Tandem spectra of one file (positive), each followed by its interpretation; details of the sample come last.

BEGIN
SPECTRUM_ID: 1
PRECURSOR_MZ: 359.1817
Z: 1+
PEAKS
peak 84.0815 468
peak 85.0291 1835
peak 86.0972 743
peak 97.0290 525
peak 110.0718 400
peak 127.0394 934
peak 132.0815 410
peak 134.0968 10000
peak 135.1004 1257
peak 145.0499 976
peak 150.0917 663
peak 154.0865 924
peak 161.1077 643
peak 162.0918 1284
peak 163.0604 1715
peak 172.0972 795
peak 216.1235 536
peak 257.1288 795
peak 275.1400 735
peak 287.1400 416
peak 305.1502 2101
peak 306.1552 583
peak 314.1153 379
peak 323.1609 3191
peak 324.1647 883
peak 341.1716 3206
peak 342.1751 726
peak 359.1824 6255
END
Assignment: Peaks explained: 341.1716 C16H25N2O6+, 323.1609 C16H23N2O5+, 305.1502 C16H21N2O4+, 134.0968 C9H12N+. Likely formula C16H26N2O7 ([M+H]+, ion C16H27N2O7+). It comes off at 69 s.
Structure candidates for C16H26N2O7 [M+H]+, most likely first: 0.15 O=Cc1ccc(CO)n1CCCCNCC(=O)C(O)C(O)C(O)CO (in silico) | 0.85 something else

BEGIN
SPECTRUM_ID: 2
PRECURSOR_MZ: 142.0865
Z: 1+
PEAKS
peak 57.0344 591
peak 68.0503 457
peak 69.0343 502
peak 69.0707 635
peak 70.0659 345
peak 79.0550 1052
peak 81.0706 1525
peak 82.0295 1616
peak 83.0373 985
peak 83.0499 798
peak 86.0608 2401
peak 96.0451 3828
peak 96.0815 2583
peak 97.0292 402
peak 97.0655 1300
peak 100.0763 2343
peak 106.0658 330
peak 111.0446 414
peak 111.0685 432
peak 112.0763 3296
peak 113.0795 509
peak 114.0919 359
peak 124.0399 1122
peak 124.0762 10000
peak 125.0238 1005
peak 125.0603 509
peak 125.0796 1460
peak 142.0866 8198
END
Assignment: Fragments: 124.0762 C7H10NO+, 96.0451 C5H6NO+. Likely formula C7H11NO2 ([M+H]+, ion C7H12NO2+). It comes off at 70 s.

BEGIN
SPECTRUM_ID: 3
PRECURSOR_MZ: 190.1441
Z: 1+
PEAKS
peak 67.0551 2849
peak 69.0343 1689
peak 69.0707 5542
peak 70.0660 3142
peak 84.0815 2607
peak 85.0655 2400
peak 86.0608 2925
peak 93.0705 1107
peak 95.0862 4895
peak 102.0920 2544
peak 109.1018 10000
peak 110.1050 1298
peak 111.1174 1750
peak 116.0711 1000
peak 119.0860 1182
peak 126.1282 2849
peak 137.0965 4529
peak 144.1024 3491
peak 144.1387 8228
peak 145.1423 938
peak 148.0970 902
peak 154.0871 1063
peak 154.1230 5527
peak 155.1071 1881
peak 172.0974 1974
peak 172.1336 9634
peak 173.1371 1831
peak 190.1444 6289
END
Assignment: The ion is C9H20NO3+. It comes off at 63 s.

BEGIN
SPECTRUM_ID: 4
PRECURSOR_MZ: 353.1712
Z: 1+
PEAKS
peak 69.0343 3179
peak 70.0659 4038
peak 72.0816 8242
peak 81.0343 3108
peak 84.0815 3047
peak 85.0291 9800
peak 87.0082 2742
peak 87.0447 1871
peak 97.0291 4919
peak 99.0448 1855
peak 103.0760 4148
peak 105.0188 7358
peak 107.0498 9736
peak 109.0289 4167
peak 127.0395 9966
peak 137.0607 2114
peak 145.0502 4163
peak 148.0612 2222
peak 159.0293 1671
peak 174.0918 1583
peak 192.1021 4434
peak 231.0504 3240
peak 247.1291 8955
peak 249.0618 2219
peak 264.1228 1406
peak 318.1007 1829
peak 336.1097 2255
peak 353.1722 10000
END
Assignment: Tentative composition C17H25N2O6+. Another ion of the same compound would help confirm this. It comes off at 69 s.

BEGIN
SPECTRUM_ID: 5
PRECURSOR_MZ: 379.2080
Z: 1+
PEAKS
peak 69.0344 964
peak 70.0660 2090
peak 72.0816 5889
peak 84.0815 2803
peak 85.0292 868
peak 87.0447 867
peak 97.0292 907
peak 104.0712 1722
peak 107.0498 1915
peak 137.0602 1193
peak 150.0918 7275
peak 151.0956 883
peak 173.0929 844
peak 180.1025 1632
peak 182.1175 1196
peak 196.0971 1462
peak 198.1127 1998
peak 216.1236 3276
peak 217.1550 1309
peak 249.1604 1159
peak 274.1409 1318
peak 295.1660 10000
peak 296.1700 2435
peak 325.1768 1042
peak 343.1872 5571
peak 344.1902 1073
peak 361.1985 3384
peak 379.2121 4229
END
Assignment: Likely formula C16H30N2O8 ([M+H]+, ion C16H31N2O8+). It comes off at 61 s.
Structure candidates for C16H30N2O8 [M+H]+, most likely first: 0.12 CC(C)C(NC(=O)C(NCC(=O)C(O)C(O)C(O)CO)C(C)C)C(=O)O (in silico) | 0.04 CC(C)C(NC(=O)C(NCC1(O)OC(CO)C(O)C1O)C(C)C)C(=O)O (in silico) | 0.84 something else

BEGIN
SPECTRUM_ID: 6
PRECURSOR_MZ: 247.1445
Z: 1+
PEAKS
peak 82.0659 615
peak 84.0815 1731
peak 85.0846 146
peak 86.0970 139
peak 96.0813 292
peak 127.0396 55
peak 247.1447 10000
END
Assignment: The ion is C14H19N2O2+. It comes off at 62 s.

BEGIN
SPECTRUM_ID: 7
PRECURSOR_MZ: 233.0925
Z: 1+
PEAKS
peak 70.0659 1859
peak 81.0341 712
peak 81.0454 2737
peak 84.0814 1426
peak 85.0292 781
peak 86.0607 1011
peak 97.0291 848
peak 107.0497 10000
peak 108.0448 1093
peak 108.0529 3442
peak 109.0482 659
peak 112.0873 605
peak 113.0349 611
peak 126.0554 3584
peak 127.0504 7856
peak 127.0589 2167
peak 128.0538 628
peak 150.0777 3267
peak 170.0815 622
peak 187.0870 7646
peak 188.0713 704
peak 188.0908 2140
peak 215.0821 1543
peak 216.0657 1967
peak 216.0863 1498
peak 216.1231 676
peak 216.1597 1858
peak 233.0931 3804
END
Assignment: Likely formula C12H12N2O3 ([M+H]+, ion C12H13N2O3+). It comes off at 68 s.

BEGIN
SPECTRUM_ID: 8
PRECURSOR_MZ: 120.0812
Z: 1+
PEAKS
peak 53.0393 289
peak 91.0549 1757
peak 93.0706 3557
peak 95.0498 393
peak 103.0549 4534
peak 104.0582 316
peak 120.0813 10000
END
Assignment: The ion is C8H10N+. It comes off at 72 s.

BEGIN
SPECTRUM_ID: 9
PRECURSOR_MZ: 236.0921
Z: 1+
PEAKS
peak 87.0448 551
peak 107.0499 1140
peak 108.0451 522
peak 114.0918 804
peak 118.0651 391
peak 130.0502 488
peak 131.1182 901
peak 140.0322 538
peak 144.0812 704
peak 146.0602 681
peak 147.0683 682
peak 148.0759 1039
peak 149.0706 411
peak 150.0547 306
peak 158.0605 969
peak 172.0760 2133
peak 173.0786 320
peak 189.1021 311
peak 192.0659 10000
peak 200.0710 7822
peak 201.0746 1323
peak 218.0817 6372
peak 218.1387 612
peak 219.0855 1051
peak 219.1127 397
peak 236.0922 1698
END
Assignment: Main product ions: 218.0817 C12H12NO3+, 200.0710 C12H10NO2+, 192.0659 C10H10NO3+, 172.0760 C11H10NO+, 148.0759 C9H10NO+, 107.0499 C7H7O+. The ion is C12H14NO4+. It comes off at 62 s.

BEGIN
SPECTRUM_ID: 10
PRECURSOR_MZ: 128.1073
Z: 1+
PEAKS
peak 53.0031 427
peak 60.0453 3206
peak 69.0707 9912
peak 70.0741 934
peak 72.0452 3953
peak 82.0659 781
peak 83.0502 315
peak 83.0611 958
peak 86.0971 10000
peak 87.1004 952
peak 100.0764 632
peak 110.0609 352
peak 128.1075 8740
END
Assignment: The ion is C7H14NO+. It comes off at 69 s.

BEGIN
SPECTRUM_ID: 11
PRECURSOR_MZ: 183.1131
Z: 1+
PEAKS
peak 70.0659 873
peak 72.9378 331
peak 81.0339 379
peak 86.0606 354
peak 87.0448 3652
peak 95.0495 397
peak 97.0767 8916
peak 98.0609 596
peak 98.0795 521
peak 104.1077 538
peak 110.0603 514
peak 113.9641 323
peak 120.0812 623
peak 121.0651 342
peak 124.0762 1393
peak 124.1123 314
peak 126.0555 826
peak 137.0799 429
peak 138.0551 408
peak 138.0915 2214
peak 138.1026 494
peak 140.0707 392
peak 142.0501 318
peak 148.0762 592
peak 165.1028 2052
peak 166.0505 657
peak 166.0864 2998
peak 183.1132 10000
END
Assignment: Fragments: 166.0864 C9H12NO2+, 165.1028 C9H13N2O+, 138.0915 C8H12NO+, 124.0762 C7H10NO+, 97.0767 C5H9N2+, 87.0448 C4H7O2+. Tentative composition C9H15N2O2+. It comes off at 60 s.

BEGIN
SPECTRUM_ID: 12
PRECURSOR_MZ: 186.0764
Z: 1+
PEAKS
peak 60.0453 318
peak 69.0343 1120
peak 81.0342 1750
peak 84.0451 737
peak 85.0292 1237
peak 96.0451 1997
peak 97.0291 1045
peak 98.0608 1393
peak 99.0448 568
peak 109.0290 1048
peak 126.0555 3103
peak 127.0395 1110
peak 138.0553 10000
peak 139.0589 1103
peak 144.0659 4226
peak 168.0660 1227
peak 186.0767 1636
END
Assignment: The ion is C8H12NO4+. It comes off at 64 s.

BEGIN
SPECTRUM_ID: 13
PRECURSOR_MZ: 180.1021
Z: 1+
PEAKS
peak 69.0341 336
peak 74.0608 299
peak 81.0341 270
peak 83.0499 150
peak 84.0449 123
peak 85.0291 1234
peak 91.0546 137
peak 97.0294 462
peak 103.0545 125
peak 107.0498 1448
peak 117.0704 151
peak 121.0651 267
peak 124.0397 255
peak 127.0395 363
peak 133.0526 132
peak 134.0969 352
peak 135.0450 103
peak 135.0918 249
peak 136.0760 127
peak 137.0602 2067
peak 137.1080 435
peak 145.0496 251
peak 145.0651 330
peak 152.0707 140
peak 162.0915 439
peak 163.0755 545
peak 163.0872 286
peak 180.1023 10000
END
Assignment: Fragments: 137.0602 C8H9O2+, 107.0498 C7H7O+, 85.0291 C4H5O2+. Level 4: C10H14NO2+. It comes off at 60 s.

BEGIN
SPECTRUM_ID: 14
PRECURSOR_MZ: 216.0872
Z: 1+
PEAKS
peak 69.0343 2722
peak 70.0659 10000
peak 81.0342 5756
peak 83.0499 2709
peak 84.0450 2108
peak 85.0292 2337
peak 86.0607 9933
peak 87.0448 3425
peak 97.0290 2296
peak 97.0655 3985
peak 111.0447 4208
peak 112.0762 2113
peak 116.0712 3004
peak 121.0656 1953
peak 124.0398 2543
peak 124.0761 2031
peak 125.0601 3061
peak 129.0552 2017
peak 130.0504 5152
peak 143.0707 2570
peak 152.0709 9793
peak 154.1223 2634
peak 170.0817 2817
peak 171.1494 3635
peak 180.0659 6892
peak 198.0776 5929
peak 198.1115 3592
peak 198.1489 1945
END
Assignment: Likely formula C9H13NO5 ([M+H]+, ion C9H14NO5+). It comes off at 73 s.

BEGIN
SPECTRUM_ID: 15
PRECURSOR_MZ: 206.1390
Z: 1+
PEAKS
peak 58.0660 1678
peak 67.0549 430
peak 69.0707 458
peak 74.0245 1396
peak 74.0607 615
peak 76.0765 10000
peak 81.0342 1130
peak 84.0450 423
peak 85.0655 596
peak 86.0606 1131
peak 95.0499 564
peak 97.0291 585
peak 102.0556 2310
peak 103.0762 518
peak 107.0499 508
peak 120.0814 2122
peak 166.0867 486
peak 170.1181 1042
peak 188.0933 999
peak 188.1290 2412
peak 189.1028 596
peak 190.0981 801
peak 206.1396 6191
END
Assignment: Main product ions: 188.1290 C9H18NO3+, 102.0556 C4H8NO2+, 76.0765 C3H10NO+, 58.0660 C3H8N+. [M+H]+ of C9H19NO4. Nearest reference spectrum Dexpanthenol, CC(C)(CO)C(O)C(=O)NCCCO; the fit is partial, so an isomer is as likely. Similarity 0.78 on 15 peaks. It comes off at 69 s.

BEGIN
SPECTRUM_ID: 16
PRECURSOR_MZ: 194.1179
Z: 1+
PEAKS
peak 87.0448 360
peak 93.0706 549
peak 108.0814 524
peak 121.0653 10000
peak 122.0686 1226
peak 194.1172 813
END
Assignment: The ion is C11H16NO2+. It comes off at 61 s.

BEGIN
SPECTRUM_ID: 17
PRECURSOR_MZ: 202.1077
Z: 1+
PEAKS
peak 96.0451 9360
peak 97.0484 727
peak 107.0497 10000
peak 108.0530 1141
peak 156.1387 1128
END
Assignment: The ion is C9H16NO4+. It comes off at 72 s.

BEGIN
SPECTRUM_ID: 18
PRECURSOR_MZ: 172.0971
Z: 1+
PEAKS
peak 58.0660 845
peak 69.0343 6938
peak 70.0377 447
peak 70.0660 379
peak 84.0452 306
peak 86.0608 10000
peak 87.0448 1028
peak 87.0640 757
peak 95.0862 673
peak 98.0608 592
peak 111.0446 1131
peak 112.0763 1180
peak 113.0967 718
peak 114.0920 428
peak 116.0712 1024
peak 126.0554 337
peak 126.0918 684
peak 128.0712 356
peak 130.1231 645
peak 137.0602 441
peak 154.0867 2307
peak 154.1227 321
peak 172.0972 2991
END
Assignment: Fragments: 154.0867 C8H12NO2+, 111.0446 C6H7O2+, 69.0343 C4H5O+. The ion is C8H14NO3+. It comes off at 65 s.

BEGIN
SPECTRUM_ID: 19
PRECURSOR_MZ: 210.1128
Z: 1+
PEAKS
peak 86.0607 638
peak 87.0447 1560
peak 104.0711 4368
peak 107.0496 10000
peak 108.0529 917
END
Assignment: The ion is C11H16NO3+. It comes off at 58 s.

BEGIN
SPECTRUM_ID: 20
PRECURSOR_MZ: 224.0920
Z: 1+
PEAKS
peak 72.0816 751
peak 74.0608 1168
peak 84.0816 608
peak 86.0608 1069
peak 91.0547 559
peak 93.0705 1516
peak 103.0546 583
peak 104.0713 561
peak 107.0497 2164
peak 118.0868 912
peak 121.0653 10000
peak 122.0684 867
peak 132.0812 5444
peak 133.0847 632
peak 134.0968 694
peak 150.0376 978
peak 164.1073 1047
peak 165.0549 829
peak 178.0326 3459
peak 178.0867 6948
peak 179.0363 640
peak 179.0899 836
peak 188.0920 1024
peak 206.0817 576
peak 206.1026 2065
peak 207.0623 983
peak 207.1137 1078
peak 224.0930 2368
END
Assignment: Assigned ions: 178.0867 C10H12NO2+, 132.0812 C9H10N+, 121.0653 C8H9O+, 107.0497 C7H7O+. The ion is C11H14NO4+. May be an in-source fragment. It comes off at 70 s.

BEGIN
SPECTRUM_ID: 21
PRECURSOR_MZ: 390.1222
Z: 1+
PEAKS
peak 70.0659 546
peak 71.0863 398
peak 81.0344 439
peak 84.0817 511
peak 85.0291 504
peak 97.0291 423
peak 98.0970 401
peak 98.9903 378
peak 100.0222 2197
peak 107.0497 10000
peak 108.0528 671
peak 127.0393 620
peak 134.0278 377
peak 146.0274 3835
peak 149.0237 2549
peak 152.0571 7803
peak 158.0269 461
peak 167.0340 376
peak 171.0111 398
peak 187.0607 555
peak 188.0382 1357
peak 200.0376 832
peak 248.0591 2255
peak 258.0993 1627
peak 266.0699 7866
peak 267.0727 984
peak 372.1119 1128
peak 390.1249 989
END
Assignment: Likely formula C16H23NO8S ([M+H]+, ion C16H24NO8S+). It comes off at 70 s.

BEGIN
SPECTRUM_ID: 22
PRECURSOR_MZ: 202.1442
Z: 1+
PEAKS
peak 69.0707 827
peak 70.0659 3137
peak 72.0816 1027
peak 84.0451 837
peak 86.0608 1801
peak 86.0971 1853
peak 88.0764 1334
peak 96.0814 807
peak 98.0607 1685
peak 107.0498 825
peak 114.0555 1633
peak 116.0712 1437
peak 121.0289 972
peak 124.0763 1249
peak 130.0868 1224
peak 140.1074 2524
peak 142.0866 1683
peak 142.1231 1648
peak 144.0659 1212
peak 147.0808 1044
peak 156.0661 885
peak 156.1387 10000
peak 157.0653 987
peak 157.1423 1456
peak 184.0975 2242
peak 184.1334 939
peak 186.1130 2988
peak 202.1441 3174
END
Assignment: Peaks explained: 186.1130 C9H16NO3+, 156.1387 C9H18NO+, 140.1074 C8H14NO+, 86.0971 C5H12N+, 86.0608 C4H8NO+, 70.0659 C4H8N+. Likely formula C10H19NO3 ([M+H]+, ion C10H20NO3+). It comes off at 63 s.

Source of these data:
Sample origin: Cyrtopodium glutiniferum
Instrument: Q Exactive Plus
Preparation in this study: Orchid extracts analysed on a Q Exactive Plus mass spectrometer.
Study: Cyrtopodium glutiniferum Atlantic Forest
